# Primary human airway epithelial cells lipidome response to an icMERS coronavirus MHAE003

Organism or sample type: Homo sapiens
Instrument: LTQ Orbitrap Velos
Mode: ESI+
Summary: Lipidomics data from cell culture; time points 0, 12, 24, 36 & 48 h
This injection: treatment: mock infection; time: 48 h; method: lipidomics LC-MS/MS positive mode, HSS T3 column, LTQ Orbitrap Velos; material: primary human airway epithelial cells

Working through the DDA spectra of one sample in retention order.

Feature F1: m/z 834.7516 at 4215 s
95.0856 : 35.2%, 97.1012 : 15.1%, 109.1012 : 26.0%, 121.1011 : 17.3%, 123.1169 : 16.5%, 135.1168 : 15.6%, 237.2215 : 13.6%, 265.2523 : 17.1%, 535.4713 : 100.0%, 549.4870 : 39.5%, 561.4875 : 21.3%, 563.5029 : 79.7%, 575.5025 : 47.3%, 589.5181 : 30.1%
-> Level 3: TG 49:2 | C52H96O6 | [M+NH4]+.
Peak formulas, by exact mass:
95.0856 = C7H11+
97.1012 = C7H13+
109.1012 = C8H13+
121.1011 = C9H13+
123.1169 = C9H15+
135.1168 = C10H15+
237.2215 = C16H29O+
265.2523 = C18H33O+
535.4713 = C34H63O4+
549.4870 = C35H65O4+
561.4875 = C36H65O4+
563.5029 = C36H67O4+
575.5025 = C37H67O4+
589.5181 = C38H69O4+

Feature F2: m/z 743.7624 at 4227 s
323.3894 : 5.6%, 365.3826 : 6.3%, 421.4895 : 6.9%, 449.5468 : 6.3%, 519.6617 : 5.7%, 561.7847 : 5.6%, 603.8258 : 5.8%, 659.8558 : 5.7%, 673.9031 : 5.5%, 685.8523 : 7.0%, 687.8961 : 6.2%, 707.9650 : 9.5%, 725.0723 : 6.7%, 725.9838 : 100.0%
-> Not annotated.

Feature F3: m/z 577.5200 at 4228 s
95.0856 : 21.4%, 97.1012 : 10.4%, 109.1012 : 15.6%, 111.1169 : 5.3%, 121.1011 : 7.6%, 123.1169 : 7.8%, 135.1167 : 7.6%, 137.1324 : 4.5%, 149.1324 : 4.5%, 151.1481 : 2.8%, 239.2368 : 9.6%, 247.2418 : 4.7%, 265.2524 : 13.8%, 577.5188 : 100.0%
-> Ion formula C37H69O4+; adduct and structure open. Likely class: Glycerolipids.
Peak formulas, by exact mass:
95.0856 = C7H11+
97.1012 = C7H13+
109.1012 = C8H13+
111.1169 = C8H15+
121.1011 = C9H13+
123.1169 = C9H15+
135.1167 = C10H15+
137.1324 = C10H17+
149.1324 = C11H17+
151.1481 = C11H19+
239.2368 = C16H31O+
247.2418 = C18H31+
265.2524 = C18H33O+
577.5188 = precursor

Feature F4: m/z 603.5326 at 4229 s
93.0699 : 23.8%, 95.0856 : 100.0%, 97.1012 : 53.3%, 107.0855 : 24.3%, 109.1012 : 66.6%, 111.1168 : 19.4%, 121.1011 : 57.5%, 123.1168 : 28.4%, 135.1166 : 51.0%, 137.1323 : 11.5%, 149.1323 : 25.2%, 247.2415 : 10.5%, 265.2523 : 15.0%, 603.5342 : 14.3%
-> Ion formula C39H71O4+; adduct and structure open. Likely class: Glycerolipids.
Peak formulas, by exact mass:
93.0699 = C7H9+
95.0856 = C7H11+
97.1012 = C7H13+
107.0855 = C8H11+
109.1012 = C8H13+
111.1168 = C8H15+
121.1011 = C9H13+
123.1168 = C9H15+
135.1166 = C10H15+
137.1323 = C10H17+
149.1323 = C11H17+
247.2415 = C18H31+
265.2523 = C18H33O+
603.5342 = precursor

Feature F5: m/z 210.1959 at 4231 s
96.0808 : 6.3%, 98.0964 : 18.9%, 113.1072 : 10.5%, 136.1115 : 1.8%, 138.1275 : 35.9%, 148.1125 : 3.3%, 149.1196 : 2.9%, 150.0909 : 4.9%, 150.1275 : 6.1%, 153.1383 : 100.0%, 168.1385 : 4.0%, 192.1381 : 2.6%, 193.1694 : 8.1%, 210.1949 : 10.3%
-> Ion C12H24N3+, likely [M+H]+ of C12H23N3; structure open.
Peak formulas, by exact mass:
96.0808 = C6H10N+
98.0964 = C6H12N+
113.1072 = C6H13N2+ loss of C6H11N
138.1275 = C9H16N+ loss of C3H8N2
150.1275 = C10H16N+ loss of C2H8N2
153.1383 = C9H17N2+ loss of C3H7N
193.1694 = C12H21N2+ loss of NH3
210.1949 = precursor

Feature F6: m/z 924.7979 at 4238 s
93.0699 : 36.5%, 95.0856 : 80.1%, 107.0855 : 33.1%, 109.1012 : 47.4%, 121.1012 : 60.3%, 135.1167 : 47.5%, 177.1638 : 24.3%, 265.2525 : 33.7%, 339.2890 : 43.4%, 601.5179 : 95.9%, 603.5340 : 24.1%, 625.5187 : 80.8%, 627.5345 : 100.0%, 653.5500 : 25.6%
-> Lipid: TG 56:6 (C59H102O6, [M+NH4]+).
Peak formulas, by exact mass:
93.0699 = C7H9+
95.0856 = C7H11+
107.0855 = C8H11+
109.1012 = C8H13+
121.1012 = C9H13+
135.1167 = C10H15+
177.1638 = C13H21+
265.2525 = C18H33O+
339.2890 = C21H39O3+
601.5179 = C39H69O4+
603.5340 = C39H71O4+
625.5187 = C41H69O4+
627.5345 = C41H71O4+
653.5500 = C43H73O4+

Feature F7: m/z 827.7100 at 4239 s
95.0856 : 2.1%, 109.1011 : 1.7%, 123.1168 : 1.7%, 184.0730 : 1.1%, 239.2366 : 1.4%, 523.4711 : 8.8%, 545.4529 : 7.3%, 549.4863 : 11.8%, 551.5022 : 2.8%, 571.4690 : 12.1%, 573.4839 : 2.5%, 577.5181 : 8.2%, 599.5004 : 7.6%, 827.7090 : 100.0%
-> Ion C51H96NaO6+, likely [M+Na]+ of C51H96O6; structure open. Likely class: Glycerolipids.
Peak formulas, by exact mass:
95.0856 = C7H11+
109.1011 = C8H13+
123.1168 = C9H15+
239.2366 = C16H31O+
571.4690 = C35H64NaO4+
599.5004 = C37H68NaO4+
827.7090 = precursor

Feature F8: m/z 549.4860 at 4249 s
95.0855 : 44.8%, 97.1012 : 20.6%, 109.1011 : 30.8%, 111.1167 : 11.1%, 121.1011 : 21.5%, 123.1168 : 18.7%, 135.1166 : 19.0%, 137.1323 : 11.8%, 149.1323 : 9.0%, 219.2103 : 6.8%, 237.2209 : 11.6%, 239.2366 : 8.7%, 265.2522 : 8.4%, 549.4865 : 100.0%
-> Ion C35H65O4+, likely [M+H-H2O]+ of C35H66O5; structure open. Likely class: Glycerolipids.
Peak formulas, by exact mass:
95.0855 = C7H11+
97.1012 = C7H13+
109.1011 = C8H13+
111.1167 = C8H15+
121.1011 = C9H13+
123.1168 = C9H15+
135.1166 = C10H15+
137.1323 = C10H17+
149.1323 = C11H17+
219.2103 = C16H27+
237.2209 = C16H29O+
239.2366 = C16H31O+
265.2522 = C18H33O+
549.4865 = precursor

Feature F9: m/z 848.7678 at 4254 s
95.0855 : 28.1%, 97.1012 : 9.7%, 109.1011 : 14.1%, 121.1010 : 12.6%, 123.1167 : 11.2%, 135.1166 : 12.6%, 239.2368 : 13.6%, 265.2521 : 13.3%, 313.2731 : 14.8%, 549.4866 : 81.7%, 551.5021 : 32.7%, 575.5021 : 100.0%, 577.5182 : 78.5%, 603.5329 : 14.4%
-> [M+NH4]+ of TG 50:2, C53H98O6 (rule-based lipid annotation).
Peak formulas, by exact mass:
95.0855 = C7H11+
97.1012 = C7H13+
109.1011 = C8H13+
121.1010 = C9H13+
123.1167 = C9H15+
135.1166 = C10H15+
239.2368 = C16H31O+
265.2521 = C18H33O+
313.2731 = C19H37O3+
549.4866 = C35H65O4+
551.5021 = C35H67O4+
575.5021 = C37H67O4+
577.5182 = C37H69O4+
603.5329 = C39H71O4+

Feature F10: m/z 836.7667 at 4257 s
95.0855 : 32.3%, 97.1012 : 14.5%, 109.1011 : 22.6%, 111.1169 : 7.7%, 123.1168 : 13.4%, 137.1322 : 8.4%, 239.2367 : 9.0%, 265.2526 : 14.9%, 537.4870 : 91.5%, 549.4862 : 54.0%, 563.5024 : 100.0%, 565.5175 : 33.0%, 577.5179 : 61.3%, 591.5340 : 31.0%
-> [M+NH4]+ of TG 49:1, C52H98O6 (rule-based lipid annotation).
Peak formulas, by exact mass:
95.0855 = C7H11+
97.1012 = C7H13+
109.1011 = C8H13+
111.1169 = C8H15+
123.1168 = C9H15+
137.1322 = C10H17+
239.2367 = C16H31O+
265.2526 = C18H33O+
537.4870 = C34H65O4+
549.4862 = C35H65O4+
563.5024 = C36H67O4+
565.5175 = C36H69O4+
577.5179 = C37H69O4+
591.5340 = C38H71O4+

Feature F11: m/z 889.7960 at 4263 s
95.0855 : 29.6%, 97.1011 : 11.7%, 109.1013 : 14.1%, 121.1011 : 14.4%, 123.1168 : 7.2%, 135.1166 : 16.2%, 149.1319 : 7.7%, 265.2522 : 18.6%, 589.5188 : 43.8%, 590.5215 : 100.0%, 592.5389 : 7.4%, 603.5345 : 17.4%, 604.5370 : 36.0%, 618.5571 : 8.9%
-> Formula C55H101NO6 ([M+NH4]+), rings plus double bonds: 6. No structure assigned.
Peak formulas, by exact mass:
95.0855 = C7H11+
97.1011 = C7H13+
109.1013 = C8H13+
121.1011 = C9H13+
123.1168 = C9H15+
135.1166 = C10H15+
149.1319 = C11H17+
265.2522 = C18H33O+
589.5188 = C38H69O4+
603.5345 = C39H71O4+

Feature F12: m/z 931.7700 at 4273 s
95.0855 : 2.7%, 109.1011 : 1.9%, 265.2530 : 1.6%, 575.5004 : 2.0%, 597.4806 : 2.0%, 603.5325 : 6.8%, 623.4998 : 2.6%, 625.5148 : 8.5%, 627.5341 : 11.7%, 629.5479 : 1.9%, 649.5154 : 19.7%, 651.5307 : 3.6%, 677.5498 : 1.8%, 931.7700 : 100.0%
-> Ion C59H104NaO6+, likely [M+Na]+ of C59H104O6; structure open. Likely class: Glycerolipids.
Peak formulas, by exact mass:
95.0855 = C7H11+
109.1011 = C8H13+
265.2530 = C18H33O+
931.7700 = precursor

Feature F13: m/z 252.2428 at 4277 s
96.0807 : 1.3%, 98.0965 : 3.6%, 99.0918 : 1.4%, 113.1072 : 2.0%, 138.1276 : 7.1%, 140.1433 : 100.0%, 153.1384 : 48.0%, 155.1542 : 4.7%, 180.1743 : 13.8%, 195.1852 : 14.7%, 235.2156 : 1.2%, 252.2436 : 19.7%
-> Ion C15H30N3+, likely [M+H]+ of C15H29N3; structure open.
Peak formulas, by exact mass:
138.1276 = C9H16N+
140.1433 = C9H18N+
153.1384 = C9H17N2+ loss of C6H13N
155.1542 = C9H19N2+ loss of C6H11N
180.1743 = C12H22N+ loss of C3H8N2
195.1852 = C12H23N2+ loss of C3H7N
252.2436 = precursor

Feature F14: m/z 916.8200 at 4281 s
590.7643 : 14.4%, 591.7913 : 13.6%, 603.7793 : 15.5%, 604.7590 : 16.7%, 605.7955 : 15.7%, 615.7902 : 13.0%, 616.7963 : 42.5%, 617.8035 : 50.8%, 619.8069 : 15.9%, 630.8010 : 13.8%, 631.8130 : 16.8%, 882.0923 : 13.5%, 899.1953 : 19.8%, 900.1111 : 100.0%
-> No annotation.

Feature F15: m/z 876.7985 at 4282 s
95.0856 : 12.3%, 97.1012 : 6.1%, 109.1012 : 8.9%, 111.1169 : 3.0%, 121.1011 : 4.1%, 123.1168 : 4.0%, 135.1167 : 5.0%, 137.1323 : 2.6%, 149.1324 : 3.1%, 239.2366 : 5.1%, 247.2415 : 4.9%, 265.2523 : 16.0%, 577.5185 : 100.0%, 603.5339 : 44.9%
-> Level 3: TG 52:2 | C55H102O6 | [M+NH4]+.
Peak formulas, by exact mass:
95.0856 = C7H11+
97.1012 = C7H13+
109.1012 = C8H13+
121.1011 = C9H13+
123.1168 = C9H15+
135.1167 = C10H15+
239.2366 = C16H31O+
247.2415 = C18H31+
265.2523 = C18H33O+
577.5185 = C37H69O4+
603.5339 = C39H71O4+

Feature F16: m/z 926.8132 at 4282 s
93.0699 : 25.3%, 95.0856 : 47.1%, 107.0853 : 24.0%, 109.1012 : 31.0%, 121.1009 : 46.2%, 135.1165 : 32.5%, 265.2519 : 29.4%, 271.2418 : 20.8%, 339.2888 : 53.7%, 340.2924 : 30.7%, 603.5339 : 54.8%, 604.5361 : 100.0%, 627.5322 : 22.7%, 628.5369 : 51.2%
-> triacylglycerol; TG 56:5; C59H104O6; [M+NH4]+.
Peak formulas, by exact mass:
93.0699 = C7H9+
95.0856 = C7H11+
107.0853 = C8H11+
109.1012 = C8H13+
121.1009 = C9H13+
135.1165 = C10H15+
265.2519 = C18H33O+
271.2418 = C20H31+
339.2888 = C21H39O3+
603.5339 = C39H71O4+
627.5322 = C41H71O4+

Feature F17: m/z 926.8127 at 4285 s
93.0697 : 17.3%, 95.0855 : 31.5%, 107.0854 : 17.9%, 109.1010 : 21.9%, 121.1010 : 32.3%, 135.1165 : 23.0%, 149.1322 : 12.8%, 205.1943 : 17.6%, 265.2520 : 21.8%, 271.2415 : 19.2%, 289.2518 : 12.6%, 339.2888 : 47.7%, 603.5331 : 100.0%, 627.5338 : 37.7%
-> Lipid: TG 56:5 (C59H104O6, [M+NH4]+). Only the total of carbons and double bonds is known.
Peak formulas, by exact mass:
93.0697 = C7H9+
95.0855 = C7H11+
107.0854 = C8H11+
109.1010 = C8H13+
121.1010 = C9H13+
135.1165 = C10H15+
149.1322 = C11H17+
205.1943 = C15H25+
265.2520 = C18H33O+
271.2415 = C20H31+
289.2518 = C20H33O+
339.2888 = C21H39O3+
603.5331 = C39H71O4+
627.5338 = C41H71O4+

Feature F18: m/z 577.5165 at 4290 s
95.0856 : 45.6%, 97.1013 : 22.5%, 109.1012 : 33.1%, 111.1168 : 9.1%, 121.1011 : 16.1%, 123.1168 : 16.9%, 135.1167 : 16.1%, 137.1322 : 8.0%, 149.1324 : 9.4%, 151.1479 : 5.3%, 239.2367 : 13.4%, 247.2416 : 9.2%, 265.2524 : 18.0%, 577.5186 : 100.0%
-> Ion formula C37H69O4+; adduct and structure open. Likely class: Glycerolipids.
Peak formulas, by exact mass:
95.0856 = C7H11+
97.1013 = C7H13+
109.1012 = C8H13+
111.1168 = C8H15+
121.1011 = C9H13+
123.1168 = C9H15+
135.1167 = C10H15+
137.1322 = C10H17+
149.1324 = C11H17+
151.1479 = C11H19+
239.2367 = C16H31O+
247.2416 = C18H31+
265.2524 = C18H33O+
577.5186 = precursor

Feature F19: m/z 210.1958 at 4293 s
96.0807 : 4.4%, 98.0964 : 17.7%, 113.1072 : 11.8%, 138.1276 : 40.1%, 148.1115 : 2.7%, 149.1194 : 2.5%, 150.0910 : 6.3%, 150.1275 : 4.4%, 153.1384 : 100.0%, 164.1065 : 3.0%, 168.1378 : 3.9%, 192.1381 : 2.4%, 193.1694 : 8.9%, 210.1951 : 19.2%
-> Ion C12H24N3+, likely [M+H]+ of C12H23N3; structure open.
Peak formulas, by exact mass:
96.0807 = C6H10N+
98.0964 = C6H12N+
113.1072 = C6H13N2+ loss of C6H11N
138.1276 = C9H16N+ loss of C3H8N2
150.1275 = C10H16N+ loss of C2H8N2
153.1384 = C9H17N2+ loss of C3H7N
193.1694 = C12H21N2+ loss of NH3
210.1951 = precursor

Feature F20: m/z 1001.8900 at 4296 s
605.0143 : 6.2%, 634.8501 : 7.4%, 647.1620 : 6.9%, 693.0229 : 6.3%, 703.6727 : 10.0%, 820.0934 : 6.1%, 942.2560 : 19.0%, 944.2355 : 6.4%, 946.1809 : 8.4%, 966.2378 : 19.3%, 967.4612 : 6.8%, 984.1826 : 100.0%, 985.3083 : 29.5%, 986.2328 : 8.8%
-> Unassigned.

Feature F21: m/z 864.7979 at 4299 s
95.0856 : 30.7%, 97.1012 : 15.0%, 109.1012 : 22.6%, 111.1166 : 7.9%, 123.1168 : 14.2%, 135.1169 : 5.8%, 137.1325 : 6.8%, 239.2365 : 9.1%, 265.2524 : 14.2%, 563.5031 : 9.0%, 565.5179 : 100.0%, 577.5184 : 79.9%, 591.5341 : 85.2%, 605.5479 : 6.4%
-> triacylglycerol; TG 51:1; C54H102O6; [M+NH4]+.
Peak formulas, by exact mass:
95.0856 = C7H11+
97.1012 = C7H13+
109.1012 = C8H13+
111.1166 = C8H15+
123.1168 = C9H15+
135.1169 = C10H15+
137.1325 = C10H17+
239.2365 = C16H31O+
265.2524 = C18H33O+
563.5031 = C36H67O4+
565.5179 = C36H69O4+
577.5184 = C37H69O4+
591.5341 = C38H71O4+
605.5479 = C39H73O4+

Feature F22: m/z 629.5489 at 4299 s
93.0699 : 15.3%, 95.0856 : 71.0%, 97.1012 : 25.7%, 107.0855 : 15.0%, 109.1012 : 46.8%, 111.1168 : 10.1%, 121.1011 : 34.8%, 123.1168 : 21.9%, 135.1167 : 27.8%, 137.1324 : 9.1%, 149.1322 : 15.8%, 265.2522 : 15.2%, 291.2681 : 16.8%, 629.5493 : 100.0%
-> Ion formula probably C41H73O4+.
Peak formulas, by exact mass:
93.0699 = C7H9+
95.0856 = C7H11+
97.1012 = C7H13+
107.0855 = C8H11+
109.1012 = C8H13+
111.1168 = C8H15+
121.1011 = C9H13+
123.1168 = C9H15+
135.1167 = C10H15+
137.1324 = C10H17+
149.1322 = C11H17+
265.2522 = C18H33O+
291.2681 = C20H35O+
629.5493 = precursor

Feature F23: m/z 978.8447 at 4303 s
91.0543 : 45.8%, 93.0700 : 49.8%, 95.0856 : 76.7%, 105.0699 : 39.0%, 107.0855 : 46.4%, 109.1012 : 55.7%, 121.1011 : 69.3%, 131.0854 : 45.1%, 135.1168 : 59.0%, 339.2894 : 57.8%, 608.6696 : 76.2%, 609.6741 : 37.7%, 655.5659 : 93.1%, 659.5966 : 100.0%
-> Ion formula probably C63H112NO6+. Likely class: Glycerolipids.
Peak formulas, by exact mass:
91.0543 = C7H7+
93.0700 = C7H9+
95.0856 = C7H11+
105.0699 = C8H9+
107.0855 = C8H11+
109.1012 = C8H13+
121.1011 = C9H13+
131.0854 = C10H11+
135.1168 = C10H15+
339.2894 = C21H39O3+
608.6696 = C41H86NO+
655.5659 = C43H75O4+
659.5966 = C43H79O4+

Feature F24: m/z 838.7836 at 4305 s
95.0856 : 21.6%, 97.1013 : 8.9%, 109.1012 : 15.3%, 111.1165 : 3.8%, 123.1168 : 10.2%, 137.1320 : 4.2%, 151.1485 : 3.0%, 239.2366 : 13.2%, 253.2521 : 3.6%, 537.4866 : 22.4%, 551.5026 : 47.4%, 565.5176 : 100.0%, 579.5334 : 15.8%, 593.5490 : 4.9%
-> triacylglycerol; TG 49:0; C52H100O6; [M+NH4]+.
Peak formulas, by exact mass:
95.0856 = C7H11+
97.1013 = C7H13+
109.1012 = C8H13+
123.1168 = C9H15+
137.1320 = C10H17+
239.2366 = C16H31O+
537.4866 = C34H65O4+
551.5026 = C35H67O4+
565.5176 = C36H69O4+
579.5334 = C37H71O4+
593.5490 = C38H73O4+

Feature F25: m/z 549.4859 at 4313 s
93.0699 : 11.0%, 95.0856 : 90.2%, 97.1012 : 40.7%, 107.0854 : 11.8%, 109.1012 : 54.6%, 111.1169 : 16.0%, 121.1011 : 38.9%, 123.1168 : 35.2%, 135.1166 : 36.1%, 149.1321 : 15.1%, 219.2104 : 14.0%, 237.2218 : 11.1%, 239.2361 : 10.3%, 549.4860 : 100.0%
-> Ion C35H65O4+, likely [M+H-H2O]+ of C35H66O5; structure open. Likely class: Glycerolipids.
Peak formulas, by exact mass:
93.0699 = C7H9+
95.0856 = C7H11+
97.1012 = C7H13+
107.0854 = C8H11+
109.1012 = C8H13+
111.1169 = C8H15+
121.1011 = C9H13+
123.1168 = C9H15+
135.1166 = C10H15+
149.1321 = C11H17+
219.2104 = C16H27+
237.2218 = C16H29O+
239.2361 = C16H31O+
549.4860 = precursor

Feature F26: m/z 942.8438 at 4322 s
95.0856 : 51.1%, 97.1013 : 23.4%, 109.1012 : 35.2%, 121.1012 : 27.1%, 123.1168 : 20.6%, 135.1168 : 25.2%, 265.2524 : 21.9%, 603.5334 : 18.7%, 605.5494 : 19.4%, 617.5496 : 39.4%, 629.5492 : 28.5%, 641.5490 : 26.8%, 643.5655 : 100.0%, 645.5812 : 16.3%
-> Lipid: TG 57:4 (C60H108O6, [M+NH4]+).
Peak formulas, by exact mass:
95.0856 = C7H11+
97.1013 = C7H13+
109.1012 = C8H13+
121.1012 = C9H13+
123.1168 = C9H15+
135.1168 = C10H15+
265.2524 = C18H33O+
603.5334 = C39H71O4+
605.5494 = C39H73O4+
617.5496 = C40H73O4+
629.5492 = C41H73O4+
641.5490 = C42H73O4+
643.5655 = C42H75O4+
645.5812 = C42H77O4+

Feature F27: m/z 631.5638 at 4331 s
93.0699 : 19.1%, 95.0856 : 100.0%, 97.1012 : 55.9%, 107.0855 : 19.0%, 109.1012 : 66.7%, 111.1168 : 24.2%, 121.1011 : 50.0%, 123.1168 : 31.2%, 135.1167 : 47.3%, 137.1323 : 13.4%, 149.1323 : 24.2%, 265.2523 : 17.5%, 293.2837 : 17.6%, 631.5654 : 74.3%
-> Ion formula C41H75O4+; adduct and structure open.
Peak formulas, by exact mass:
93.0699 = C7H9+
95.0856 = C7H11+
97.1012 = C7H13+
107.0855 = C8H11+
109.1012 = C8H13+
111.1168 = C8H15+
121.1011 = C9H13+
123.1168 = C9H15+
135.1167 = C10H15+
137.1323 = C10H17+
149.1323 = C11H17+
265.2523 = C18H33O+
293.2837 = C20H37O+
631.5654 = precursor

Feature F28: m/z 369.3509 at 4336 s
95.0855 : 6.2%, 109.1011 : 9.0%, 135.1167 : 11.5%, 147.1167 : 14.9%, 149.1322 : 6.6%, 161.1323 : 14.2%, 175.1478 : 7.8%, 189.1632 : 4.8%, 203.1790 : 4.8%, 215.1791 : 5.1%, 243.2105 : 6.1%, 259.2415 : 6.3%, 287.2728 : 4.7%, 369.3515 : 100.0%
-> Ion formula C27H45+; adduct and structure open.
Peak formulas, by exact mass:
95.0855 = C7H11+
109.1011 = C8H13+
135.1167 = C10H15+
147.1167 = C11H15+
149.1322 = C11H17+
161.1323 = C12H17+
175.1478 = C13H19+
189.1632 = C14H21+
203.1790 = C15H23+
215.1791 = C16H23+
243.2105 = C18H27+
259.2415 = C19H31+
287.2728 = C21H35+ loss of C6H10
369.3515 = precursor

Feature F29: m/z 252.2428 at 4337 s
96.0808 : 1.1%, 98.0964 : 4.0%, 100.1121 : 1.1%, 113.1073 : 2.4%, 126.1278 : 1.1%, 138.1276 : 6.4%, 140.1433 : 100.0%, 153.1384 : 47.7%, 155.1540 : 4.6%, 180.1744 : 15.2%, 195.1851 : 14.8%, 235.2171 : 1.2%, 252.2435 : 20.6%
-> Ion C15H30N3+, likely [M+H]+ of C15H29N3; structure open.
Peak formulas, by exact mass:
98.0964 = C6H12N+
138.1276 = C9H16N+
140.1433 = C9H18N+
153.1384 = C9H17N2+ loss of C6H13N
155.1540 = C9H19N2+ loss of C6H11N
180.1744 = C12H22N+ loss of C3H8N2
195.1851 = C12H23N2+ loss of C3H7N
252.2435 = precursor

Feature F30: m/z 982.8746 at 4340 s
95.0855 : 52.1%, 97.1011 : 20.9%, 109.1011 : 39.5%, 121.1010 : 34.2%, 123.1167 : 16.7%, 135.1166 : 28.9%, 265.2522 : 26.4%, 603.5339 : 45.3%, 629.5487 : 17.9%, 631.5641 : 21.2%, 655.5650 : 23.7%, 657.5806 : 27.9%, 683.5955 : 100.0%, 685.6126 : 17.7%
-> Level 3: TG 60:5 | C63H112O6 | [M+NH4]+.
Peak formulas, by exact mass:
95.0855 = C7H11+
97.1011 = C7H13+
109.1011 = C8H13+
121.1010 = C9H13+
123.1167 = C9H15+
135.1166 = C10H15+
265.2522 = C18H33O+
603.5339 = C39H71O4+
629.5487 = C41H73O4+
631.5641 = C41H75O4+
655.5650 = C43H75O4+
657.5806 = C43H77O4+
683.5955 = C45H79O4+
685.6126 = C45H81O4+

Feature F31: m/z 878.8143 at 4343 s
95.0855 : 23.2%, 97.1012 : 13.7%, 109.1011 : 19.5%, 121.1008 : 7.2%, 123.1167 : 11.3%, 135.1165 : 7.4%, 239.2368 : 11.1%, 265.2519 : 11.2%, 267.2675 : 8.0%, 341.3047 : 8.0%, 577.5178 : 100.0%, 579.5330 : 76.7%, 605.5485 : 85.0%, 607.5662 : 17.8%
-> triacylglycerol; TG 52:1; C55H104O6; [M+NH4]+.
Peak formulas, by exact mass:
95.0855 = C7H11+
97.1012 = C7H13+
109.1011 = C8H13+
121.1008 = C9H13+
123.1167 = C9H15+
135.1165 = C10H15+
239.2368 = C16H31O+
265.2519 = C18H33O+
267.2675 = C18H35O+
341.3047 = C21H41O3+
577.5178 = C37H69O4+
579.5330 = C37H71O4+
605.5485 = C39H73O4+
607.5662 = C39H75O4+

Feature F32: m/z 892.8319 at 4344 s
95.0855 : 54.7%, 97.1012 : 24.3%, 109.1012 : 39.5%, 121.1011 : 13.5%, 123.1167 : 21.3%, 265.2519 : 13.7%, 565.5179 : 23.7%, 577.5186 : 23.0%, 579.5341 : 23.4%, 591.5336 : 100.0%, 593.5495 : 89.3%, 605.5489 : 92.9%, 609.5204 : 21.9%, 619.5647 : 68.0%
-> Level 3: TG 53:1 | C56H106O6 | [M+NH4]+.
Peak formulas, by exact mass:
95.0855 = C7H11+
97.1012 = C7H13+
109.1012 = C8H13+
121.1011 = C9H13+
123.1167 = C9H15+
265.2519 = C18H33O+
565.5179 = C36H69O4+
577.5186 = C37H69O4+
579.5341 = C37H71O4+
591.5336 = C38H71O4+
593.5495 = C38H73O4+
605.5489 = C39H73O4+
619.5647 = C40H75O4+

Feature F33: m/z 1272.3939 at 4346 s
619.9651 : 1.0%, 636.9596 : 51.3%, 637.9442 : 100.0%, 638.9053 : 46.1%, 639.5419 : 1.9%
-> Unassigned.
